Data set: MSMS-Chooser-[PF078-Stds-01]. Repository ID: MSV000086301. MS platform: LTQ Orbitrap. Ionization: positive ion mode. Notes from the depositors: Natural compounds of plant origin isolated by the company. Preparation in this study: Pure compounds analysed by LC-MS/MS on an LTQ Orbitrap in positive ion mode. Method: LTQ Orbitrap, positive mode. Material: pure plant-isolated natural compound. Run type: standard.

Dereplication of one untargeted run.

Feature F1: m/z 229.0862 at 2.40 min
[56.0464,3.5];[92.0058,5.7];[119.9761,3.6];[159.0441,13.0] "C10H7O2+ (loss of C4H6O)";[175.0393,23.2] "C10H7O3+ (loss of C4H6)";[175.0517,3.5];[187.0391,21.1] "C11H7O3+ (loss of C3H6)";[201.0541,4.1] "C12H9O3+ (loss of C2H4)";[204.0547,4.7];[229.0857,100.0] "precursor"
ID: The ion is C14H13O3+. Likely class: Coumarins and derivatives.
Ranked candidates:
  CC1(C)Oc2ccc3ccc(=O)oc3c2CC1O as [M+H-H2O]+ 10%
  Seselin, CC1(C)C=Cc2c(ccc3ccc(=O)oc23)O1 as [M+H]+ 5%
  angenomalin, C=C(C)C1Cc2c(ccc3ccc(=O)oc23)O1 as [M+H]+ 4%
  none of these 81%

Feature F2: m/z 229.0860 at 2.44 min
[120.9126,3.1];[159.0437,12.9] "C10H7O2+ (loss of C4H6O)";[175.0386,31.3] "C10H7O3+ (loss of C4H6)";[187.0392,18.0] "C11H7O3+ (loss of C3H6)";[187.0744,6.1] "C12H11O2+ (loss of C2H2O)";[201.0533,5.4] "C12H9O3+ (loss of C2H4)";[229.0857,100.0] "precursor"
ID: The ion is C14H13O3+. Likely class: Coumarins and derivatives.
Ranked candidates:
  CC1(C)Oc2ccc3ccc(=O)oc3c2CC1O as [M+H-H2O]+ 10%
  Seselin, CC1(C)C=Cc2c(ccc3ccc(=O)oc23)O1 as [M+H]+ 5%
  angenomalin, C=C(C)C1Cc2c(ccc3ccc(=O)oc23)O1 as [M+H]+ 4%
  none of these 81%

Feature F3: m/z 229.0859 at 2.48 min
[52.0679,3.4];[79.9675,4.0];[84.0978,3.6];[159.0438,10.6] "C10H7O2+ (loss of C4H6O)";[173.0589,4.2] "C11H9O2+ (loss of C3H4O)";[175.0379,31.1] "C10H7O3+ (loss of C4H6)";[187.0382,23.8] "C11H7O3+ (loss of C3H6)";[187.0753,4.8] "C12H11O2+ (loss of C2H2O)";[229.0854,100.0] "precursor"
ID: The ion is C14H13O3+. Likely class: Coumarins and derivatives.
Ranked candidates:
  CC1(C)Oc2ccc3ccc(=O)oc3c2CC1O as [M+H-H2O]+ 10%
  Seselin, CC1(C)C=Cc2c(ccc3ccc(=O)oc23)O1 as [M+H]+ 5%
  angenomalin, C=C(C)C1Cc2c(ccc3ccc(=O)oc23)O1 as [M+H]+ 4%
  none of these 81%

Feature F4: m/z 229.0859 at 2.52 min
[61.0852,3.2];[68.0740,3.0];[159.0439,8.3] "C10H7O2+ (loss of C4H6O)";[173.0589,4.9] "C11H9O2+ (loss of C3H4O)";[175.0387,28.5] "C10H7O3+ (loss of C4H6)";[187.0385,13.2] "C11H7O3+ (loss of C3H6)";[187.0746,4.7] "C12H11O2+ (loss of C2H2O)";[221.9039,3.5];[229.0856,100.0] "precursor"
ID: The ion is C14H13O3+. Likely class: Coumarins and derivatives.
Ranked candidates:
  CC1(C)Oc2ccc3ccc(=O)oc3c2CC1O as [M+H-H2O]+ 10%
  Seselin, CC1(C)C=Cc2c(ccc3ccc(=O)oc23)O1 as [M+H]+ 5%
  angenomalin, C=C(C)C1Cc2c(ccc3ccc(=O)oc23)O1 as [M+H]+ 4%
  none of these 81%

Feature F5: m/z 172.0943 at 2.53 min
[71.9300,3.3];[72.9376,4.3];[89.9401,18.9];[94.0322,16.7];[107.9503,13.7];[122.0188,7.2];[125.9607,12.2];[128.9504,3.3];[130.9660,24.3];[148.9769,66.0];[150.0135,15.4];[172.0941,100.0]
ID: No annotation.

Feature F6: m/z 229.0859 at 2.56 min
[77.1119,3.3];[83.0867,2.9];[159.0442,11.1] "C10H7O2+ (loss of C4H6O)";[175.0386,21.3] "C10H7O3+ (loss of C4H6)";[187.0383,21.2] "C11H7O3+ (loss of C3H6)";[214.9455,3.2];[229.0855,100.0] "precursor"
ID: The ion is C14H13O3+. Likely class: Coumarins and derivatives.
Ranked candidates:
  CC1(C)Oc2ccc3ccc(=O)oc3c2CC1O as [M+H-H2O]+ 10%
  Seselin, CC1(C)C=Cc2c(ccc3ccc(=O)oc23)O1 as [M+H]+ 5%
  angenomalin, C=C(C)C1Cc2c(ccc3ccc(=O)oc23)O1 as [M+H]+ 4%
  none of these 81%

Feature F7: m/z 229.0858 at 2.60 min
[107.9894,3.6];[159.0440,10.2] "C10H7O2+ (loss of C4H6O)";[174.0958,3.6];[175.0390,24.8] "C10H7O3+ (loss of C4H6)";[187.0387,14.4] "C11H7O3+ (loss of C3H6)";[187.0752,4.0] "C12H11O2+ (loss of C2H2O)";[201.0538,6.4] "C12H9O3+ (loss of C2H4)";[229.0856,100.0] "precursor"
ID: The ion is C14H13O3+. Likely class: Coumarins and derivatives.
Ranked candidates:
  CC1(C)Oc2ccc3ccc(=O)oc3c2CC1O as [M+H-H2O]+ 10%
  Seselin, CC1(C)C=Cc2c(ccc3ccc(=O)oc23)O1 as [M+H]+ 5%
  angenomalin, C=C(C)C1Cc2c(ccc3ccc(=O)oc23)O1 as [M+H]+ 4%
  none of these 81%

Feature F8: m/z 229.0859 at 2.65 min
[51.9543,3.3];[66.9399,3.2];[67.8958,3.2];[159.0439,10.3] "C10H7O2+ (loss of C4H6O)";[173.0592,3.9] "C11H9O2+ (loss of C3H4O)";[175.0390,27.1] "C10H7O3+ (loss of C4H6)";[187.0394,21.6] "C11H7O3+ (loss of C3H6)";[201.0542,5.4] "C12H9O3+ (loss of C2H4)";[229.0856,100.0] "precursor"
ID: The ion is C14H13O3+. Likely class: Coumarins and derivatives.
Ranked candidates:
  CC1(C)Oc2ccc3ccc(=O)oc3c2CC1O as [M+H-H2O]+ 10%
  Seselin, CC1(C)C=Cc2c(ccc3ccc(=O)oc23)O1 as [M+H]+ 5%
  angenomalin, C=C(C)C1Cc2c(ccc3ccc(=O)oc23)O1 as [M+H]+ 4%
  none of these 81%

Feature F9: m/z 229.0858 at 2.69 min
[50.0542,2.7];[55.0692,2.9];[77.8836,3.7];[113.1398,3.9];[159.0437,10.5] "C10H7O2+ (loss of C4H6O)";[175.0386,27.1] "C10H7O3+ (loss of C4H6)";[187.0384,19.1] "C11H7O3+ (loss of C3H6)";[229.0855,100.0] "precursor"
ID: The ion is C14H13O3+. Likely class: Coumarins and derivatives.
Ranked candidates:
  CC1(C)Oc2ccc3ccc(=O)oc3c2CC1O as [M+H-H2O]+ 10%
  Seselin, CC1(C)C=Cc2c(ccc3ccc(=O)oc23)O1 as [M+H]+ 5%
  angenomalin, C=C(C)C1Cc2c(ccc3ccc(=O)oc23)O1 as [M+H]+ 4%
  none of these 81%

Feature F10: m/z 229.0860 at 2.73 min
[59.9323,3.0];[92.0103,5.4];[96.9251,3.5];[159.0441,7.5] "C10H7O2+ (loss of C4H6O)";[175.0385,28.4] "C10H7O3+ (loss of C4H6)";[187.0385,17.3] "C11H7O3+ (loss of C3H6)";[187.0750,4.3] "C12H11O2+ (loss of C2H2O)";[201.0532,7.8] "C12H9O3+ (loss of C2H4)";[229.0854,100.0] "precursor"
ID: The ion is C14H13O3+. Likely class: Coumarins and derivatives.
Ranked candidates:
  CC1(C)Oc2ccc3ccc(=O)oc3c2CC1O as [M+H-H2O]+ 10%
  Seselin, CC1(C)C=Cc2c(ccc3ccc(=O)oc23)O1 as [M+H]+ 5%
  angenomalin, C=C(C)C1Cc2c(ccc3ccc(=O)oc23)O1 as [M+H]+ 4%
  none of these 81%

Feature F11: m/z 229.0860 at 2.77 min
[58.9737,3.1];[81.0700,4.1] "C6H9+ (loss of C8H4O3)";[106.0733,4.2];[159.0439,9.2] "C10H7O2+ (loss of C4H6O)";[175.0389,30.3] "C10H7O3+ (loss of C4H6)";[187.0391,16.8] "C11H7O3+ (loss of C3H6)";[187.0746,5.3] "C12H11O2+ (loss of C2H2O)";[201.0542,5.0] "C12H9O3+ (loss of C2H4)";[201.0906,4.9] "C13H13O2+ (loss of CO)";[229.0857,100.0] "precursor"
ID: The ion is C14H13O3+. Likely class: Coumarins and derivatives.
Ranked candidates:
  CC1(C)Oc2ccc3ccc(=O)oc3c2CC1O as [M+H-H2O]+ 10%
  Seselin, CC1(C)C=Cc2c(ccc3ccc(=O)oc23)O1 as [M+H]+ 5%
  angenomalin, C=C(C)C1Cc2c(ccc3ccc(=O)oc23)O1 as [M+H]+ 4%
  none of these 81%

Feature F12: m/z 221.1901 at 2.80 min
[81.0701,15.1] "C6H9+ (loss of C9H16O)";[90.9766,33.5];[95.0856,39.0] "C7H11+ (loss of C8H14O)";[105.0698,27.7] "C8H9+ (loss of C7H16O)";[107.0854,16.6] "C8H11+ (loss of C7H14O)";[109.1009,17.4] "C8H13+ (loss of C7H12O)";[119.0853,28.0] "C9H11+ (loss of C6H14O)";[133.1012,18.7] "C10H13+ (loss of C5H12O)";[147.1164,100.0] "C11H15+ (loss of C4H10O)";[152.9512,42.2];[154.9662,19.5];[161.0020,51.6];[198.9570,16.4];[203.1789,99.5] "C15H23+ (loss of H2O)"
ID: The ion is C15H25O+.

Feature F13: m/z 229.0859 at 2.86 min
[53.8995,3.6];[159.0439,10.9] "C10H7O2+ (loss of C4H6O)";[159.1414,4.5];[175.0387,25.7] "C10H7O3+ (loss of C4H6)";[187.0392,18.9] "C11H7O3+ (loss of C3H6)";[187.0753,7.5] "C12H11O2+ (loss of C2H2O)";[201.0549,5.9] "C12H9O3+ (loss of C2H4)";[212.0641,4.4];[214.0609,4.4] "C13H10O3+•";[229.0858,100.0] "precursor"
ID: The ion is C14H13O3+. Likely class: Coumarins and derivatives.
Ranked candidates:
  CC1(C)Oc2ccc3ccc(=O)oc3c2CC1O as [M+H-H2O]+ 10%
  Seselin, CC1(C)C=Cc2c(ccc3ccc(=O)oc23)O1 as [M+H]+ 5%
  angenomalin, C=C(C)C1Cc2c(ccc3ccc(=O)oc23)O1 as [M+H]+ 4%
  none of these 81%

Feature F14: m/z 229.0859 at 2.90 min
[92.0033,6.1];[159.0442,10.9] "C10H7O2+ (loss of C4H6O)";[175.0391,31.7] "C10H7O3+ (loss of C4H6)";[187.0387,9.8] "C11H7O3+ (loss of C3H6)";[187.0750,5.1] "C12H11O2+ (loss of C2H2O)";[201.0537,3.4] "C12H9O3+ (loss of C2H4)";[204.2335,4.4];[210.8471,4.0];[229.0857,100.0] "precursor"
ID: The ion is C14H13O3+. Likely class: Coumarins and derivatives.
Ranked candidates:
  CC1(C)Oc2ccc3ccc(=O)oc3c2CC1O as [M+H-H2O]+ 10%
  Seselin, CC1(C)C=Cc2c(ccc3ccc(=O)oc23)O1 as [M+H]+ 5%
  angenomalin, C=C(C)C1Cc2c(ccc3ccc(=O)oc23)O1 as [M+H]+ 4%
  none of these 81%

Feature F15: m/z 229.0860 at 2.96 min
[73.0642,3.3];[159.0439,10.0] "C10H7O2+ (loss of C4H6O)";[175.0387,24.0] "C10H7O3+ (loss of C4H6)";[187.0391,12.7] "C11H7O3+ (loss of C3H6)";[187.0748,7.5] "C12H11O2+ (loss of C2H2O)";[201.0543,6.1] "C12H9O3+ (loss of C2H4)";[212.0658,4.0];[229.0859,100.0] "precursor"
ID: The ion is C14H13O3+. Likely class: Coumarins and derivatives.
Ranked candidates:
  CC1(C)Oc2ccc3ccc(=O)oc3c2CC1O as [M+H-H2O]+ 10%
  Seselin, CC1(C)C=Cc2c(ccc3ccc(=O)oc23)O1 as [M+H]+ 5%
  angenomalin, C=C(C)C1Cc2c(ccc3ccc(=O)oc23)O1 as [M+H]+ 4%
  none of these 81%

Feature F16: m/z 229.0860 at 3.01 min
[68.0581,2.8];[92.0115,7.2];[95.0859,7.4];[99.0053,3.5];[159.0433,12.0] "C10H7O2+ (loss of C4H6O)";[175.0386,26.2] "C10H7O3+ (loss of C4H6)";[187.0386,18.7] "C11H7O3+ (loss of C3H6)";[187.0751,6.5] "C12H11O2+ (loss of C2H2O)";[229.0856,100.0] "precursor"
ID: The ion is C14H13O3+. Likely class: Coumarins and derivatives.
Ranked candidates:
  CC1(C)Oc2ccc3ccc(=O)oc3c2CC1O as [M+H-H2O]+ 10%
  Seselin, CC1(C)C=Cc2c(ccc3ccc(=O)oc23)O1 as [M+H]+ 5%
  angenomalin, C=C(C)C1Cc2c(ccc3ccc(=O)oc23)O1 as [M+H]+ 4%
  none of these 81%

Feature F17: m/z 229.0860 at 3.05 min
[63.9421,3.2];[67.0548,3.8] "C5H7+ (loss of C9H6O3)";[95.0855,6.0];[159.0440,9.3] "C10H7O2+ (loss of C4H6O)";[173.0588,4.8] "C11H9O2+ (loss of C3H4O)";[175.0385,31.0] "C10H7O3+ (loss of C4H6)";[187.0387,15.7] "C11H7O3+ (loss of C3H6)";[187.0752,6.5] "C12H11O2+ (loss of C2H2O)";[201.0544,4.8] "C12H9O3+ (loss of C2H4)";[229.0858,100.0] "precursor"
ID: The ion is C14H13O3+. Likely class: Coumarins and derivatives.
Ranked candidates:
  CC1(C)Oc2ccc3ccc(=O)oc3c2CC1O as [M+H-H2O]+ 10%
  Seselin, CC1(C)C=Cc2c(ccc3ccc(=O)oc23)O1 as [M+H]+ 5%
  angenomalin, C=C(C)C1Cc2c(ccc3ccc(=O)oc23)O1 as [M+H]+ 4%
  none of these 81%

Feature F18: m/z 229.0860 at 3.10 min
[109.1010,4.0];[159.0437,9.0] "C10H7O2+ (loss of C4H6O)";[175.0389,28.0] "C10H7O3+ (loss of C4H6)";[187.0391,19.7] "C11H7O3+ (loss of C3H6)";[187.0749,4.6] "C12H11O2+ (loss of C2H2O)";[201.0545,7.2] "C12H9O3+ (loss of C2H4)";[229.0854,100.0] "precursor"
ID: The ion is C14H13O3+. Likely class: Coumarins and derivatives.
Ranked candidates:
  CC1(C)Oc2ccc3ccc(=O)oc3c2CC1O as [M+H-H2O]+ 10%
  Seselin, CC1(C)C=Cc2c(ccc3ccc(=O)oc23)O1 as [M+H]+ 5%
  angenomalin, C=C(C)C1Cc2c(ccc3ccc(=O)oc23)O1 as [M+H]+ 4%
  none of these 81%

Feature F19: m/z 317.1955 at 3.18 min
[55.0549,15.0] "C4H7+";[69.0704,18.5] "C5H9+";[83.0495,20.1] "C5H7O+";[95.0857,9.8] "C7H11+";[97.0649,10.2] "C6H9O+";[101.0598,100.0] "C5H9O2+";[111.0439,87.3] "C6H7O2+";[129.0545,40.3] "C6H9O3+ (loss of C10H20O3)";[135.1166,27.6] "C10H15+ (loss of C6H14O6)";[147.0651,16.0] "C6H11O4+ (loss of C10H18O2)";[153.1273,39.3] "C10H17O+ (loss of C6H12O5)";[171.1375,27.2] "C10H19O2+ (loss of C6H10O4)";[281.1739,25.3] "C16H25O4+ (loss of 2 H2O)";[299.1836,13.6] "C16H27O5+ (loss of H2O)"
ID: The ion is C16H29O6+.

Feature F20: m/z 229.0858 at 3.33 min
[72.8981,4.4];[73.9376,3.8];[80.0333,3.5];[86.0501,4.2];[159.0437,13.1] "C10H7O2+ (loss of C4H6O)";[173.0604,6.1] "C11H9O2+ (loss of C3H4O)";[175.0392,18.4] "C10H7O3+ (loss of C4H6)";[187.0384,14.0] "C11H7O3+ (loss of C3H6)";[187.0749,5.0] "C12H11O2+ (loss of C2H2O)";[229.0856,100.0] "precursor"
ID: The ion is C14H13O3+. Likely class: Coumarins and derivatives.
Ranked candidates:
  CC1(C)Oc2ccc3ccc(=O)oc3c2CC1O as [M+H-H2O]+ 10%
  Seselin, CC1(C)C=Cc2c(ccc3ccc(=O)oc23)O1 as [M+H]+ 5%
  angenomalin, C=C(C)C1Cc2c(ccc3ccc(=O)oc23)O1 as [M+H]+ 4%
  none of these 81%

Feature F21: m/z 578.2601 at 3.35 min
[109.1010,12.0] "C8H13+";[119.0858,8.4] "C9H11+";[121.1010,10.2] "C9H13+";[133.1011,8.9] "C10H13+";[137.0962,10.7] "C9H13O+";[147.1165,7.7] "C11H15+";[149.0963,12.4] "C10H13O+";[151.1113,7.8] "C10H15O+";[441.1911,18.7] "C25H29O7+ (loss of C4H11NO4)";[459.1995,11.8] "C25H31O8+ (loss of C4H9NO3)";[469.1852,10.5] "C26H29O8+ (loss of C3H11NO3)";[483.2030,13.4] "C27H31O8+ (loss of C2H9NO3)";[501.2116,100.0] "C27H33O9+ (loss of C2H7NO2)";[561.2325,12.9] "C29H37O11+ (loss of NH3)"
ID: Ion C29H40NO11+, likely [M+NH4]+ of C29H36O11; structure open.

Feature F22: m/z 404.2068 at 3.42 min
[61.0289,1.6];[69.0340,14.2] "C4H5O+";[83.0493,4.1] "C5H7O+";[85.0285,3.7];[87.0444,1.8];[91.0390,1.7];[93.0700,8.5] "C7H9+";[105.0698,100.0] "C8H9+";[111.0440,4.6] "C6H7O2+";[121.0646,49.2] "C8H9O+";[129.0544,7.9] "C6H9O3+";[147.0647,6.7] "C6H11O4+";[267.1219,6.4] "C14H19O5+ (loss of C8H11NO)";[387.1780,11.7] "C22H27O6+ (loss of NH3)"
ID: Ion C22H30NO6+, likely [M+NH4]+ of C22H26O6; structure open.
Ranked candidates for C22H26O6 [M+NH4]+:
  Cc1ccc(C2OC3COC(c4ccc(C)cc4)OC3C(C(O)CO)O2)cc1 47%
  Cc1ccc(C2OCC(C(O)C(O)C3COC(c4ccc(C)cc4)O3)O2)cc1 9%
  Cc1ccccc1C1OC2COC(c3ccccc3C)OC2C(C(O)CO)O1 4%
  Cc1ccc(C2OCC(C3OC(c4ccc(C)cc4)OC3C(O)CO)O2)cc1 3%
  none of these 37%

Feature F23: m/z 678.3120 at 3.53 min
[57.0705,14.7] "C4H9+";[161.0953,7.3] "C11H13O+";[268.0472,6.7];[279.1387,7.5] "C19H19O2+";[300.1523,7.2];[371.1854,8.2] "C22H27O5+";[375.1597,7.6];[421.1600,9.5];[453.1927,10.2] "C26H29O7+";[467.1707,11.0];[481.1841,29.9];[499.1960,100.0] "C27H31O9+ (loss of C7H17NO4)";[559.2171,47.5] "C29H35O11+ (loss of C5H13NO2)";[663.7720,7.5]
ID: Ion C34H48NO13+, likely [M+NH4]+ of C34H44O13; structure open.

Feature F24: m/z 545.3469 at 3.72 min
[107.0856,50.3] "C8H11+";[133.1011,38.1] "C10H13+";[145.1008,41.9] "C11H13+";[149.0960,100.0] "C10H13O+";[159.1167,35.2] "C12H15+";[183.1165,34.0] "C14H15+";[189.1270,44.4] "C13H17O+";[215.1428,91.7] "C15H19O+";[349.2528,37.8] "C25H33O+ (loss of C7H16O6)";[449.3041,52.5] "C30H41O3+ (loss of C2H8O4)";[467.3147,38.2] "C30H43O4+ (loss of C2H6O3)";[485.3259,66.5] "C30H45O5+ (loss of C2H4O2)";[527.3370,39.9] "C32H47O6+ (loss of H2O)";[545.3478,54.7] "precursor"
ID: The ion is C32H49O7+.

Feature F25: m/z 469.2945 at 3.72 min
[105.0698,28.2] "C8H9+";[107.0856,42.5] "C8H11+";[119.0853,28.8] "C9H11+";[121.1009,26.0] "C9H13+";[133.1009,25.1] "C10H13+";[135.0802,27.1] "C9H11O+";[145.1012,27.9] "C11H13+";[147.1168,22.9] "C11H15+";[149.0960,83.8] "C10H13O+";[183.1168,26.9] "C14H15+";[189.1272,33.1] "C13H17O+";[215.1428,37.3] "C15H19O+";[409.2732,100.0] "C27H37O3+ (loss of C2H4O2)";[469.2922,30.6] "precursor"
ID: Ion C29H41O5+, likely [M+H]+ of C29H40O5; structure open.

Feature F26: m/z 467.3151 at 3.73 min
[121.1010,20.8] "C9H13+";[135.0802,31.6] "C9H11O+";[137.0960,37.3] "C9H13O+";[145.1013,19.2] "C11H13+";[149.0959,64.3] "C10H13O+";[175.1117,20.2] "C12H15O+";[183.1167,23.6] "C14H15+";[189.1271,27.8] "C13H17O+";[201.1271,16.4] "C14H17O+";[215.1429,43.7] "C15H19O+";[377.2473,19.6] "C26H33O2+ (loss of C4H10O2)";[409.2740,27.3] "C27H37O3+ (loss of C3H6O)";[449.3045,54.9] "C30H41O3+ (loss of H2O)";[467.3149,100.0] "precursor"
ID: The ion is C30H43O4+. Co-elutes with F24, which gives this ion as a fragment: possibly formed in the source.

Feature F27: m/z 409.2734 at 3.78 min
[107.0857,12.2] "C8H11+";[119.0854,10.4] "C9H11+";[135.0802,42.8] "C9H11O+";[137.0963,18.5] "C9H13O+";[143.0855,11.1] "C11H11+";[145.1015,12.3] "C11H13+";[149.0959,46.4] "C10H13O+";[183.1165,17.1] "C14H15+";[189.1273,12.8] "C13H17O+";[197.1319,12.1] "C15H17+";[201.1273,11.1] "C14H17O+";[215.1431,18.7] "C15H19O+ (loss of C12H18O2)";[391.2644,17.1] "C27H35O2+ (loss of H2O)";[409.2738,100.0] "precursor"
ID: Formula only (level 4): ion C27H37O3+; adduct uncertain. Co-elutes with F25, which gives this ion as a fragment: possibly formed in the source.

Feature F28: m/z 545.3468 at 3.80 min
[119.0855,44.6] "C9H11+";[133.1009,49.9] "C10H13+";[145.1008,38.2] "C11H13+";[149.0960,100.0] "C10H13O+";[159.1170,39.5] "C12H15+";[183.1164,42.2] "C14H15+";[189.1272,60.4] "C13H17O+";[215.1429,82.5] "C15H19O+";[349.2523,47.3] "C25H33O+ (loss of C7H16O6)";[449.3055,72.4] "C30H41O3+ (loss of C2H8O4)";[467.3150,51.2] "C30H43O4+ (loss of C2H6O3)";[485.3265,89.1] "C30H45O5+ (loss of C2H4O2)";[527.3371,48.0] "C32H47O6+ (loss of H2O)";[545.3458,51.1] "precursor"
ID: Ion C32H49O7+, likely [M+H]+ of C32H48O7; structure open.

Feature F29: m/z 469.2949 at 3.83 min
[95.0855,37.9] "C7H11+";[105.0698,36.4] "C8H9+";[107.0854,48.8] "C8H11+";[119.0851,31.2] "C9H11+";[121.1011,30.3] "C9H13+";[133.1011,25.5] "C10H13+";[135.0803,25.9] "C9H11O+";[145.1009,29.8] "C11H13+";[149.0960,100.0] "C10H13O+";[157.1008,28.8] "C12H13+";[187.1481,27.2] "C14H19+";[189.1270,35.3] "C13H17O+";[215.1425,46.9] "C15H19O+";[409.2738,91.1] "C27H37O3+ (loss of C2H4O2)"
ID: Ion C29H41O5+, likely [M+H]+ of C29H40O5; structure open.

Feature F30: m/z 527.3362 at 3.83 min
[107.0856,39.4] "C8H11+";[121.1010,42.7] "C9H13+";[133.1010,38.7] "C10H13+";[135.0803,41.6] "C9H11O+";[149.0961,91.2] "C10H13O+";[159.1168,41.2] "C12H15+";[189.1275,36.2] "C13H17O+";[215.1426,54.0] "C15H19O+";[349.2511,37.4] "C25H33O+ (loss of C7H14O5)";[377.2477,43.4] "C26H33O2+ (loss of C6H14O4)";[409.2726,48.0] "C27H37O3+ (loss of C5H10O3)";[449.3037,92.7] "C30H41O3+ (loss of C2H6O3)";[467.3150,100.0] "C30H43O4+ (loss of C2H4O2)";[527.3361,74.6] "precursor"
ID: The ion is C32H47O6+.

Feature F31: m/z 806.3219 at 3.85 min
[71.0496,17.9] "C4H7O+";[95.0129,20.0] "C5H3O2+";[121.0284,12.2] "C7H5O2+";[121.0650,28.1] "C8H9O+";[149.0595,21.4] "C9H9O2+";[243.1014,18.2] "C15H15O3+";[281.1172,21.6] "C18H17O3+";[419.1650,16.0] "C29H23O3+";[461.1725,10.8];[521.1979,20.8] "C26H33O11+";[567.2191,11.0] "C31H35O10+";[609.2314,14.8] "C33H37O11+ (loss of C6H15NO6)";[669.2506,12.3] "C35H41O13+ (loss of C4H11NO4)";[729.2766,100.0] "C37H45O15+ (loss of C2H7NO2)"
ID: Ion C39H52NO17+, likely [M+NH4]+ of C39H48O17; structure open.

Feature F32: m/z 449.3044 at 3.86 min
[95.0857,11.6] "C7H11+";[121.1010,12.4] "C9H13+";[135.0802,28.4] "C9H11O+";[137.0959,14.1] "C9H13O+";[149.0958,20.7] "C10H13O+";[157.1013,9.7] "C12H13+";[173.1324,11.8] "C13H17+";[175.1124,16.8] "C12H15O+";[189.1269,10.0] "C13H17O+";[215.1426,11.1] "C15H19O+";[309.2206,17.4] "C22H29O+ (loss of C8H12O2)";[377.2473,15.4] "C26H33O2+ (loss of C4H8O)";[431.2958,21.8] "C30H39O2+ (loss of H2O)";[449.3047,100.0] "precursor"
ID: Best ion formula, uncertain: C30H41O3+. Possibly an in-source product of F28.

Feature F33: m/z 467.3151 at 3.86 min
[107.0855,14.2] "C8H11+";[135.0803,28.1] "C9H11O+";[137.0961,28.0] "C9H13O+";[145.1011,15.5] "C11H13+";[149.0961,49.7] "C10H13O+";[175.1118,14.2] "C12H15O+";[183.1165,21.8] "C14H15+";[189.1271,17.1] "C13H17O+";[201.1279,17.6] "C14H17O+";[215.1434,26.2] "C15H19O+";[377.2454,19.2] "C26H33O2+ (loss of C4H10O2)";[409.2719,14.6] "C27H37O3+ (loss of C3H6O)";[449.3046,44.8] "C30H41O3+ (loss of H2O)";[467.3159,100.0] "precursor"
ID: The ion is C30H43O4+.
